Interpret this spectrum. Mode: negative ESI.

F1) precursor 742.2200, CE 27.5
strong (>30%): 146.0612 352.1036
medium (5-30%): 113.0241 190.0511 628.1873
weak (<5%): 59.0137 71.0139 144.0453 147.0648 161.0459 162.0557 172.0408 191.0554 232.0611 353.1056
Level 4: C32H41NO19 | [M-H]-.
Fragment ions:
- m/z 628.1873 C27H34NO16-
- m/z 352.1036 C16H18NO8-
- m/z 190.0511 C10H8NO3-
- m/z 172.0408 C10H6NO2-
- m/z 146.0612 C9H8NO-
- m/z 113.0241 C5H5O3-

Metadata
Source given for the study: Stemona japonica
Acquired on: Q Exactive
Dataset: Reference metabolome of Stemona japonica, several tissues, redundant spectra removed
